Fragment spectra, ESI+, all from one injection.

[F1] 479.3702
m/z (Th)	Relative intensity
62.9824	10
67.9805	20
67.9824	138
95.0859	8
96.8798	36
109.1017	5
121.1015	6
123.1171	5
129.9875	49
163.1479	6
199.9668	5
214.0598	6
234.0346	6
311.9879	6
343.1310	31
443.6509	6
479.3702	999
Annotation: Unassigned. Observed at 702 s.

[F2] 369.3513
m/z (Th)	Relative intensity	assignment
57.0706	122	C4H9+
67.0550	37	C5H7+
69.0705	114	C5H9+
81.0704	194	C6H9+
83.0861	111	C6H11+
85.1015	35	C6H13+
93.0702	35	C7H9+
95.0859	284	C7H11+
96.8804	37
97.1015	36	C7H13+
107.0859	62	C8H11+
109.1014	200	C8H13+
119.0859	47	C9H11+
121.1013	117	C9H13+
123.1170	117	C9H15+
124.1123	137
125.1326	60	C9H17+
133.1011	48	C10H13+
135.1168	311	C10H15+
137.1324	33	C10H17+
147.1167	400	C11H15+
149.1324	111	C11H17+
161.1324	365	C12H17+
163.1480	43	C12H19+
175.1480	134	C13H19+
177.1638	34	C13H21+
203.1791	45	C15H23+
215.1792	56	C16H23+
229.1945	58
233.2261	48	C17H29+
243.2107	43	C18H27+
253.9124	35
259.2413	65
273.2566	43
287.2733	37	C21H35+
369.3512	999	precursor
Annotation: Composition C27H45+; not identified further. Class: Steroids and steroid derivatives. Confidence 1.00. Observed at 739 s.
Possible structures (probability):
- 0.18 Cholestan-3-One, CC(C)CCCC(C)C1CCC2C3CCC4CC(=O)CCC4(C)C3CCC12C as [M+H-H2O]+
- 0.07 5-beta-cholestan-3-beta,6-beta-diol, CC(C)CCCC(C)C1CCC2C3CC(O)C4CC(O)CCC4(C)C3CCC12C as [M+H-2H2O]+
- 0.06 5beta-cholestane-3alpha,7alpha-diol, CC(C)CCCC(C)C1CCC2C3C(O)CC4CC(O)CCC4(C)C3CCC12C as [M+H-2H2O]+
- 0.06 5alpha-Hydroxycholesterol, CC(C)CCCC(C)C1CCC2C3CCC4(O)CC(O)CCC4(C)C3CCC12C as [M+H-2H2O]+
- 0.05 CC(C)CCCC(C)C1CCC2C3CCC4CC(O)CC(O)C4(C)C3CCC12C as [M+H-2H2O]+
- 0.58 not listed

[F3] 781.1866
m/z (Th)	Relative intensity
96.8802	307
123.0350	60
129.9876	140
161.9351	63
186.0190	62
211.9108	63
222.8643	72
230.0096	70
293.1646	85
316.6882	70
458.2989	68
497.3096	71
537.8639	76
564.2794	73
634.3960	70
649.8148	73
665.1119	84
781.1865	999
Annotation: No confident match or formula. Observed at 761 s.

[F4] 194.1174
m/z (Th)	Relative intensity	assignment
58.0659	130	C3H8N+
68.9308	48
93.0703	10
104.0709	10
107.0857	20	C8H11+
135.0440	326	C8H7O2+
135.1167	60	C10H15+
149.0595	56	C9H9O2+
194.1174	999	precursor
Annotation: Composition C11H16NO2+; not identified further. Confidence 1.00. Observed at 745 s.
Possible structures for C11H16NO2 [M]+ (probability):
- 0.30 (4-carboxyphenyl)methyl-trimethylazanium, C[N+](C)(C)Cc1ccc(C(=O)O)cc1
- 0.70 not listed

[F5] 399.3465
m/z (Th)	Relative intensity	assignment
57.0707	117	C4H9+
69.0704	187	C5H9+
71.0862	67	C5H11+
81.0704	237	C6H9+
83.0861	180	C6H11+
83.9820	39
85.1015	62	C6H13+
95.0860	358	C7H11+
96.8799	79
97.1015	86	C7H13+
107.0858	66	C8H11+
109.1015	377	C8H13+
111.0805	57	C7H11O+
111.1169	100	C8H15+
121.1014	84	C9H13+
123.1169	999	C9H15+
135.1166	42	C10H15+
137.1324	99	C10H17+
142.9384	157
149.1326	41	C11H17+
151.1477	65	C11H19+
153.1272	48	C10H17O+
163.1477	66	C12H19+
165.1637	64	C12H21+
167.1431	60	C11H19O+
177.1639	72	C13H21+
184.8888	58
207.2103	45	C15H27+
231.8386	41
307.2993	83	C21H39O+
335.2936	45
335.8151	46
339.3253	172
349.3083	50
355.6992	48
389.1195	44
Annotation: C24H47O4+; most likely C24H46O4 as [M+H]+. No structure assigned. Confidence 0.92. Observed at 704 s.

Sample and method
Source given for the study: environmental samples
Preparation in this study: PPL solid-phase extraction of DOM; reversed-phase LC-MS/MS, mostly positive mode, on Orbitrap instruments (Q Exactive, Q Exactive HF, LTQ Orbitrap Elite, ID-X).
Extract: PPL solid-phase extraction
Material: algae extract 5% in marine DOM
Method: laboratory 9
Title: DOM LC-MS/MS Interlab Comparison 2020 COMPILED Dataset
